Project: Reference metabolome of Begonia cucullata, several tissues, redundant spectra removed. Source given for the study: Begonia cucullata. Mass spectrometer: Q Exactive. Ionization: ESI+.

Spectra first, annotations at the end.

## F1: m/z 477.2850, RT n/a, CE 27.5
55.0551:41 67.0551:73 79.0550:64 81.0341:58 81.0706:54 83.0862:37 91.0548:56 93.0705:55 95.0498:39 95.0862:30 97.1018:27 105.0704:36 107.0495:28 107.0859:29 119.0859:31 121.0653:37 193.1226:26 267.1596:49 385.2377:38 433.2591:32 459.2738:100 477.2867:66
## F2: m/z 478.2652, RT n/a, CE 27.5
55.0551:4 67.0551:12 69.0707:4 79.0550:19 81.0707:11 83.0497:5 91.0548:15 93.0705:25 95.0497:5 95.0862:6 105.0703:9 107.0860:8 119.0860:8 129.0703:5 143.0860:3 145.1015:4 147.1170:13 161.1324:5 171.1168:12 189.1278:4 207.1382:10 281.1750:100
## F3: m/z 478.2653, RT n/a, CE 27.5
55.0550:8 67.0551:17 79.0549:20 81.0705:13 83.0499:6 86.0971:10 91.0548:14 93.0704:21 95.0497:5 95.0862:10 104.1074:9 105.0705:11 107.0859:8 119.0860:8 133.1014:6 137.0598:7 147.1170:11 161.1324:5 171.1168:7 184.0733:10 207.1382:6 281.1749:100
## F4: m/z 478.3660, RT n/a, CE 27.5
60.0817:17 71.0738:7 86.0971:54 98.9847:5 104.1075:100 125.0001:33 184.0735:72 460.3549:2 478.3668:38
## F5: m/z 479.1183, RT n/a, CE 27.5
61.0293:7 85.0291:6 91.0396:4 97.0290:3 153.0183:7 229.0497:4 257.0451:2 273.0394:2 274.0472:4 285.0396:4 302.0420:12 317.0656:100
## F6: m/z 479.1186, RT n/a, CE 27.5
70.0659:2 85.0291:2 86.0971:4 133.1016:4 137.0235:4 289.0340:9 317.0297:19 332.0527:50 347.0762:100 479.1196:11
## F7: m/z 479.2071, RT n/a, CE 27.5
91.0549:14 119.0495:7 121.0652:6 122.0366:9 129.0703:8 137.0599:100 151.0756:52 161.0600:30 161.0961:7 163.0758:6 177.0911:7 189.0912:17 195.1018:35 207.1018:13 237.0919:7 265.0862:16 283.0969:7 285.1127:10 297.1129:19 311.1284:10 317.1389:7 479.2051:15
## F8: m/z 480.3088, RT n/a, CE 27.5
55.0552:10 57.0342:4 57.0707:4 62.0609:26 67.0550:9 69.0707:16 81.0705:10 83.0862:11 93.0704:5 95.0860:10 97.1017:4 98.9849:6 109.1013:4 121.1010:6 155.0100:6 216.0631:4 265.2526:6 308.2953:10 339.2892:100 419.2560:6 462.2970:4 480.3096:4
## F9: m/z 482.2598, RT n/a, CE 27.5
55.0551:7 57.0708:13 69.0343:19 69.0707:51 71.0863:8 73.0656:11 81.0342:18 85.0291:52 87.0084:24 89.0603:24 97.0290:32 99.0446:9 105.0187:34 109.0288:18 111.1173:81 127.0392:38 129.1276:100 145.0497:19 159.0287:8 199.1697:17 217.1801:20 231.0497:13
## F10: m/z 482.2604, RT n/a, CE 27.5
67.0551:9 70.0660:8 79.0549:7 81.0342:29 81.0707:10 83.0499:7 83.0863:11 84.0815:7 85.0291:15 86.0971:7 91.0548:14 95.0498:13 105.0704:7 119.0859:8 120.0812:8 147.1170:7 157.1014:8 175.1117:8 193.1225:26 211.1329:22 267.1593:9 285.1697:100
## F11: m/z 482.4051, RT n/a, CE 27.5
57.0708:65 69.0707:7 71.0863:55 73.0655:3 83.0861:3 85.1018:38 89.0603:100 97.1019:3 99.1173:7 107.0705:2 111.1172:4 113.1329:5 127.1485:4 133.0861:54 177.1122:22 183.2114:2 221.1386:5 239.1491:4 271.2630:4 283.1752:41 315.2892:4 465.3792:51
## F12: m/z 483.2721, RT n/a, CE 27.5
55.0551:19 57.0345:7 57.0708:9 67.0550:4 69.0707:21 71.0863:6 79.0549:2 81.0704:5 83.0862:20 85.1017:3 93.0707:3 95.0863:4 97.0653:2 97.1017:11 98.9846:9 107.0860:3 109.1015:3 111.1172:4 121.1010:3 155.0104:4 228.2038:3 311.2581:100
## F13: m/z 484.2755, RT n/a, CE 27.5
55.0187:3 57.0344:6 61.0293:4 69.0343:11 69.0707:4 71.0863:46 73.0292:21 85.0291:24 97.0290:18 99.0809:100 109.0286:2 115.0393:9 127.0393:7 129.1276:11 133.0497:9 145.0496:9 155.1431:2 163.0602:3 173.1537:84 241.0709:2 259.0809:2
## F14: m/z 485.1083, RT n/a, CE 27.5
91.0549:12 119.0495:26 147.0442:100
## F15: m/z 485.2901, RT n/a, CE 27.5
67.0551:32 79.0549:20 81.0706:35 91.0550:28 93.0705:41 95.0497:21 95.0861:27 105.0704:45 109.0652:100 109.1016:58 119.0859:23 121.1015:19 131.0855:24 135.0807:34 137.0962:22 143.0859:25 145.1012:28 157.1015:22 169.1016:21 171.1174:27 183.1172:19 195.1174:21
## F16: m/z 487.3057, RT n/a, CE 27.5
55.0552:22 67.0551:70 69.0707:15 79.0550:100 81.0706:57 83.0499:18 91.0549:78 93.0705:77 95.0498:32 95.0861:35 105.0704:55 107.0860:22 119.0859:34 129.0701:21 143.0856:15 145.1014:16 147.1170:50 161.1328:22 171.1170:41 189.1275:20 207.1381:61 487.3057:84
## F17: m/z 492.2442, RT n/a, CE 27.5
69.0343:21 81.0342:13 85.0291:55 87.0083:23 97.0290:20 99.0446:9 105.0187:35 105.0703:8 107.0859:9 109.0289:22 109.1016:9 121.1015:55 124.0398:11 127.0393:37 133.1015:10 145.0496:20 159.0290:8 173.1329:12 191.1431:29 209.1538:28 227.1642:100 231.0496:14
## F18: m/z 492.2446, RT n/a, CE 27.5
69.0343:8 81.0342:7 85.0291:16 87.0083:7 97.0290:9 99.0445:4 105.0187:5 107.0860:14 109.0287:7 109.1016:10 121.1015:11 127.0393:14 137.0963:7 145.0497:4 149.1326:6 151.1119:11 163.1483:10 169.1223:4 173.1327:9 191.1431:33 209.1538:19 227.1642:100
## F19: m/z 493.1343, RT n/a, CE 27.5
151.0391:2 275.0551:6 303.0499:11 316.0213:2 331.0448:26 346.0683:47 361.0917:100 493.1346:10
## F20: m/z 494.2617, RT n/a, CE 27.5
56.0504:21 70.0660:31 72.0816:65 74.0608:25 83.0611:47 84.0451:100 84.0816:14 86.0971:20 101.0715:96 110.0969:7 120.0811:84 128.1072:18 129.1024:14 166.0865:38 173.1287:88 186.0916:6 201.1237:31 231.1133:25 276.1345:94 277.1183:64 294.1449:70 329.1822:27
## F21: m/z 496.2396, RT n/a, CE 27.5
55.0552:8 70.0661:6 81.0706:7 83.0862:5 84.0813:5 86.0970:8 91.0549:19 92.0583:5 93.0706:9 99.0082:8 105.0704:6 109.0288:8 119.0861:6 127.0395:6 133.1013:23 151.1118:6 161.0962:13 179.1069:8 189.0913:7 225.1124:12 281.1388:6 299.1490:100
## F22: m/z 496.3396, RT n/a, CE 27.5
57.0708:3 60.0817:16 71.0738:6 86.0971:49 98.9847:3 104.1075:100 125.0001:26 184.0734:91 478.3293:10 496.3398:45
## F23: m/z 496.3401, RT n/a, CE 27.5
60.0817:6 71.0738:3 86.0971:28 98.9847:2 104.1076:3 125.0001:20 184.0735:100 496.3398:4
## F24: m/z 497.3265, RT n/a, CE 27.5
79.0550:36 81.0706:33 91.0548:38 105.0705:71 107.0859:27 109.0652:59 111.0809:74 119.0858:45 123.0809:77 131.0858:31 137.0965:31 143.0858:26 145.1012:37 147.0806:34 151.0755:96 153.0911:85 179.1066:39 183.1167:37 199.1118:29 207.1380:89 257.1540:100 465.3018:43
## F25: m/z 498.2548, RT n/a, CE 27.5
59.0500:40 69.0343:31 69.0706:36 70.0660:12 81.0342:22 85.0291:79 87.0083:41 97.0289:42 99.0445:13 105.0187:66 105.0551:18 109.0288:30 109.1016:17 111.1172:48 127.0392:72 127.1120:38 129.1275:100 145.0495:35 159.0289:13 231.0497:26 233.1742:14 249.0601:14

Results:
F1 (477.2850): Composition C27H41O7+; not identified further.
Fragment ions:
55.0551 = C4H7+
67.0551 = C5H7+
79.0550 = C6H7+
81.0341 = C5H5O+
81.0706 = C6H9+
83.0862 = C6H11+
91.0548 = C7H7+
93.0705 = C7H9+
95.0498 = C6H7O+
95.0862 = C7H11+
97.1018 = C7H13+
105.0704 = C8H9+
107.0495 = C7H7O+
107.0859 = C8H11+
119.0859 = C9H11+
121.0653 = C8H9O+
193.1226 = C12H17O2+
267.1596 = C15H23O4+
385.2377 = C24H33O4+
433.2591 = C25H37O6+
459.2738 = C27H39O6+
477.2867 = C27H41O7+ precursor
F2 (478.2652): Likely formula C22H36O10 ([M+NH4]+, ion C22H40NO10+).
Fragment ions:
55.0551 = C4H7+
67.0551 = C5H7+
69.0707 = C5H9+
79.0550 = C6H7+
81.0707 = C6H9+
83.0497 = C5H7O+
91.0548 = C7H7+
93.0705 = C7H9+
95.0497 = C6H7O+
95.0862 = C7H11+
105.0703 = C8H9+
107.0860 = C8H11+
119.0860 = C9H11+
129.0703 = C10H9+
145.1015 = C11H13+
147.1170 = C11H15+
161.1324 = C12H17+
171.1168 = C13H15+
189.1278 = C13H17O+
207.1382 = C13H19O2+
281.1750 = C16H25O4+
F3 (478.2653): Likely formula C22H36O10 ([M+NH4]+, ion C22H40NO10+).
Fragment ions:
55.0550 = C4H7+
67.0551 = C5H7+
79.0549 = C6H7+
81.0705 = C6H9+
83.0499 = C5H7O+
91.0548 = C7H7+
93.0704 = C7H9+
95.0497 = C6H7O+
95.0862 = C7H11+
105.0705 = C8H9+
107.0859 = C8H11+
119.0860 = C9H11+
133.1014 = C10H13+
137.0598 = C8H9O2+
147.1170 = C11H15+
161.1324 = C12H17+
171.1168 = C13H15+
207.1382 = C13H19O2+
281.1749 = C16H25O4+
F4 (478.3660): Composition C25H53NO5P+; not identified further.
Fragment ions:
60.0817 = C3H10N+
86.0971 = C5H12N+
98.9847 = H4O4P+
104.1075 = C5H14NO+
125.0001 = C2H6O4P+
184.0735 = C5H15NO4P+
478.3668 = C25H53NO5P+ precursor
F5 (479.1183): C22H22O12, seen as [M+H]+. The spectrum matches Isorhamnetin-3-O-glucoside, COc1cc(-c2oc3cc(O)cc(O)c3c(=O)c2OC2OC(CO)C(O)C(O)C2O)ccc1O (MSI level 2). A positional isomer or stereoisomer could give the same spectrum.
Fragment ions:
85.0291 = C4H5O2+
97.0290 = C5H5O2+
153.0183 = C7H5O4+
229.0497 = C13H9O4+
257.0451 = C14H9O5+
273.0394 = C14H9O6+
285.0396 = C15H9O6+
302.0420 = C15H10O7+•
317.0656 = C16H13O7+
F6 (479.1186): Composition C22H23O12+; not identified further.
Fragment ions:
137.0235 = C7H5O3+
317.0297 = C15H9O8+
332.0527 = C16H12O8+•
347.0762 = C17H15O8+
479.1196 = C22H23O12+ precursor
F7 (479.2071): Composition C28H31O7+; not identified further.
Fragment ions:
91.0549 = C7H7+
119.0495 = C8H7O+
121.0652 = C8H9O+
129.0703 = C10H9+
137.0599 = C8H9O2+
151.0756 = C9H11O2+
161.0600 = C10H9O2+
161.0961 = C11H13O+
163.0758 = C10H11O2+
177.0911 = C11H13O2+
189.0912 = C12H13O2+
195.1018 = C11H15O3+
207.1018 = C12H15O3+
237.0919 = C16H13O2+
265.0862 = C17H13O3+
283.0969 = C17H15O4+
285.1127 = C17H17O4+
297.1129 = C18H17O4+
311.1284 = C19H19O4+
317.1389 = C18H21O5+
479.2051 = C28H31O7+ precursor
F8 (480.3088): Level 3: LPE 18:1 | C23H46NO7P | [M+H]+.
Fragment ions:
55.0552 = C4H7+
62.0609 = C2H8NO+
67.0550 = C5H7+
69.0707 = C5H9+
81.0705 = C6H9+
83.0862 = C6H11+
93.0704 = C7H9+
95.0860 = C7H11+
97.1017 = C7H13+
98.9849 = H4O4P+
109.1013 = C8H13+
121.1010 = C9H13+
155.0100 = C3H8O5P+
265.2526 = C18H33O+
308.2953 = C20H38NO+
339.2892 = C21H39O3+
419.2560 = C21H40O6P+
480.3096 = C23H47NO7P+ precursor
F9 (482.2598): Likely formula C21H36O11 ([M+NH4]+, ion C21H40NO11+). Class: Fatty Acyls.
Fragment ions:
55.0551 = C4H7+
57.0708 = C4H9+
69.0343 = C4H5O+
69.0707 = C5H9+
71.0863 = C5H11+
73.0656 = C4H9O+
81.0342 = C5H5O+
85.0291 = C4H5O2+
87.0084 = C3H3O3+
89.0603 = C4H9O2+
97.0290 = C5H5O2+
99.0446 = C5H7O2+
105.0187 = C3H5O4+
109.0288 = C6H5O2+
111.1173 = C8H15+
127.0392 = C6H7O3+
129.1276 = C8H17O+
145.0497 = C6H9O4+
159.0287 = C6H7O5+
199.1697 = C12H23O2+
217.1801 = C12H25O3+
231.0497 = C9H11O7+
F10 (482.2604): Likely formula C21H36O11 ([M+NH4]+, ion C21H40NO11+).
Fragment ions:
67.0551 = C5H7+
79.0549 = C6H7+
81.0342 = C5H5O+
81.0707 = C6H9+
83.0499 = C5H7O+
83.0863 = C6H11+
85.0291 = C4H5O2+
91.0548 = C7H7+
95.0498 = C6H7O+
105.0704 = C8H9+
119.0859 = C9H11+
147.1170 = C11H15+
157.1014 = C12H13+
175.1117 = C12H15O+
193.1225 = C12H17O2+
211.1329 = C12H19O3+
285.1697 = C15H25O5+
F11 (482.4051): Likely formula C25H52O7 ([M+NH4]+, ion C25H56NO7+).
Candidates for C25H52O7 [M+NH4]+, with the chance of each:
CCCCCCCCCCCCCOCCOCCOCCOCCOCCOCCO 30%
CC(C)CCCCCCCCCCOCCOCCOCCOCCOCCOCCO 10%
none of these 60%
Fragment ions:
57.0708 = C4H9+
69.0707 = C5H9+
71.0863 = C5H11+
85.1018 = C6H13+
99.1173 = C7H15+
113.1329 = C8H17+
127.1485 = C9H19+
283.1752 = C12H27O7+
465.3792 = C25H53O7+
F12 (483.2721): Likely formula C22H43O9P ([M+H]+, ion C22H44O9P+).
Fragment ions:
55.0551 = C4H7+
57.0345 = C3H5O+
57.0708 = C4H9+
67.0550 = C5H7+
69.0707 = C5H9+
71.0863 = C5H11+
81.0704 = C6H9+
83.0862 = C6H11+
97.1017 = C7H13+
98.9846 = H4O4P+
111.1172 = C8H15+
311.2581 = C19H35O3+
F13 (484.2755): Likely formula C21H38O11 ([M+NH4]+, ion C21H42NO11+).
Fragment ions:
57.0344 = C3H5O+
61.0293 = C2H5O2+
69.0343 = C4H5O+
71.0863 = C5H11+
73.0292 = C3H5O2+
85.0291 = C4H5O2+
97.0290 = C5H5O2+
99.0809 = C6H11O+
115.0393 = C5H7O3+
127.0393 = C6H7O3+
129.1276 = C8H17O+
133.0497 = C5H9O4+
145.0496 = C6H9O4+
173.1537 = C10H21O2+
F14 (485.1083): Best ion formula, uncertain: C24H21O11+.
Fragment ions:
91.0549 = C7H7+
119.0495 = C8H7O+
147.0442 = C9H7O2+
F15 (485.2901): Best ion formula, uncertain: C29H41O6+.
Fragment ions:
67.0551 = C5H7+
79.0549 = C6H7+
81.0706 = C6H9+
91.0550 = C7H7+
93.0705 = C7H9+
95.0497 = C6H7O+
95.0861 = C7H11+
105.0704 = C8H9+
109.0652 = C7H9O+
109.1016 = C8H13+
119.0859 = C9H11+
121.1015 = C9H13+
131.0855 = C10H11+
135.0807 = C9H11O+
137.0962 = C9H13O+
143.0859 = C11H11+
145.1012 = C11H13+
157.1015 = C12H13+
169.1016 = C13H13+
171.1174 = C13H15+
183.1172 = C14H15+
195.1174 = C15H15+
F16 (487.3057): Composition C29H43O6+; not identified further.
Fragment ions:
55.0552 = C4H7+
67.0551 = C5H7+
69.0707 = C5H9+
79.0550 = C6H7+
81.0706 = C6H9+
83.0499 = C5H7O+
91.0549 = C7H7+
93.0705 = C7H9+
95.0498 = C6H7O+
95.0861 = C7H11+
105.0704 = C8H9+
107.0860 = C8H11+
119.0859 = C9H11+
129.0701 = C10H9+
143.0856 = C11H11+
145.1014 = C11H13+
147.1170 = C11H15+
161.1328 = C12H17+
171.1170 = C13H15+
189.1275 = C13H17O+
207.1381 = C13H19O2+
487.3057 = C29H43O6+ precursor
F17 (492.2442): Likely formula C22H34O11 ([M+NH4]+, ion C22H38NO11+).
Fragment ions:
69.0343 = C4H5O+
81.0342 = C5H5O+
85.0291 = C4H5O2+
87.0083 = C3H3O3+
97.0290 = C5H5O2+
99.0446 = C5H7O2+
105.0187 = C3H5O4+
105.0703 = C8H9+
107.0859 = C8H11+
109.0289 = C6H5O2+
109.1016 = C8H13+
121.1015 = C9H13+
127.0393 = C6H7O3+
133.1015 = C10H13+
145.0496 = C6H9O4+
159.0290 = C6H7O5+
173.1329 = C13H17+
191.1431 = C13H19O+
209.1538 = C13H21O2+
227.1642 = C13H23O3+
231.0496 = C9H11O7+
F18 (492.2446): Likely formula C22H34O11 ([M+NH4]+, ion C22H38NO11+).
Fragment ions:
69.0343 = C4H5O+
81.0342 = C5H5O+
85.0291 = C4H5O2+
87.0083 = C3H3O3+
97.0290 = C5H5O2+
99.0445 = C5H7O2+
105.0187 = C3H5O4+
107.0860 = C8H11+
109.0287 = C6H5O2+
109.1016 = C8H13+
121.1015 = C9H13+
127.0393 = C6H7O3+
137.0963 = C9H13O+
145.0497 = C6H9O4+
149.1326 = C11H17+
151.1119 = C10H15O+
163.1483 = C12H19+
169.1223 = C10H17O2+
173.1327 = C13H17+
191.1431 = C13H19O+
209.1538 = C13H21O2+
227.1642 = C13H23O3+
F19 (493.1343): Composition C23H25O12+; not identified further.
Fragment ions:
275.0551 = C14H11O6+
303.0499 = C15H11O7+
331.0448 = C16H11O8+
346.0683 = C17H14O8+•
361.0917 = C18H17O8+
493.1346 = C23H25O12+ precursor
F20 (494.2617): Likely formula C23H35N5O7 ([M+H]+, ion C23H36N5O7+).
Candidates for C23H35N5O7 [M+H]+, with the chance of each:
CC(C)C(NC(=O)C(N)C(C)O)C(=O)NC(CCC(N)=O)C(=O)NC(Cc1ccccc1)C(=O)O (in silico) 20%
none of these 80%
Fragment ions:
56.0504 = C3H6N+
70.0660 = C4H8N+
72.0816 = C4H10N+
74.0608 = C3H8NO+
83.0611 = C4H7N2+
84.0451 = C4H6NO+
84.0816 = C5H10N+
86.0971 = C5H12N+
101.0715 = C4H9N2O+
110.0969 = C7H12N+
120.0811 = C8H10N+
128.1072 = C7H14NO+
129.1024 = C6H13N2O+
166.0865 = C9H12NO2+
173.1287 = C8H17N2O2+
186.0916 = C12H12NO+
201.1237 = C9H17N2O3+
231.1133 = C13H15N2O2+
276.1345 = C14H18N3O3+
277.1183 = C14H17N2O4+
294.1449 = C14H20N3O4+
329.1822 = C14H25N4O5+
F21 (496.2396): Likely formula C21H34O12 ([M+NH4]+, ion C21H38NO12+).
Fragment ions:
55.0552 = C4H7+
81.0706 = C6H9+
83.0862 = C6H11+
91.0549 = C7H7+
93.0706 = C7H9+
99.0082 = C4H3O3+
105.0704 = C8H9+
109.0288 = C6H5O2+
119.0861 = C9H11+
127.0395 = C6H7O3+
133.1013 = C10H13+
151.1118 = C10H15O+
161.0962 = C11H13O+
179.1069 = C11H15O2+
189.0913 = C12H13O2+
225.1124 = C12H17O4+
299.1490 = C15H23O6+
F22 (496.3396): Fragments are those of a lysophosphatidylcholine. Mass fits LPC 16:0, C24H50NO7P, as [M+H]+.
Fragment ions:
60.0817 = C3H10N+
86.0971 = C5H12N+
104.1075 = C5H14NO+
125.0001 = C2H6O4P+
184.0734 = C5H15NO4P+
478.3293 = C24H49NO6P+
496.3398 = C24H51NO7P+ precursor
F23 (496.3401): Lipid: LPC 16:0 (C24H50NO7P, [M+H]+).
Fragment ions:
60.0817 = C3H10N+
86.0971 = C5H12N+
125.0001 = C2H6O4P+
184.0735 = C5H15NO4P+
496.3398 = C24H51NO7P+ precursor
F24 (497.3265): Best ion formula, uncertain: C31H45O5+.
Fragment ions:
79.0550 = C6H7+
81.0706 = C6H9+
91.0548 = C7H7+
105.0705 = C8H9+
107.0859 = C8H11+
109.0652 = C7H9O+
111.0809 = C7H11O+
119.0858 = C9H11+
123.0809 = C8H11O+
131.0858 = C10H11+
137.0965 = C9H13O+
143.0858 = C11H11+
145.1012 = C11H13+
147.0806 = C10H11O+
151.0755 = C9H11O2+
153.0911 = C9H13O2+
179.1066 = C11H15O2+
183.1167 = C14H15+
199.1118 = C14H15O+
207.1380 = C13H19O2+
257.1540 = C17H21O2+
465.3018 = C30H41O4+
F25 (498.2548): Likely formula C21H36O12 ([M+NH4]+, ion C21H40NO12+).
Fragment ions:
59.0500 = C3H7O+
69.0343 = C4H5O+
69.0706 = C5H9+
81.0342 = C5H5O+
85.0291 = C4H5O2+
87.0083 = C3H3O3+
97.0289 = C5H5O2+
99.0445 = C5H7O2+
105.0187 = C3H5O4+
105.0551 = C4H9O3+
109.0288 = C6H5O2+
109.1016 = C8H13+
111.1172 = C8H15+
127.0392 = C6H7O3+
127.1120 = C8H15O+
129.1275 = C8H17O+
145.0495 = C6H9O4+
159.0289 = C6H7O5+
231.0497 = C9H11O7+
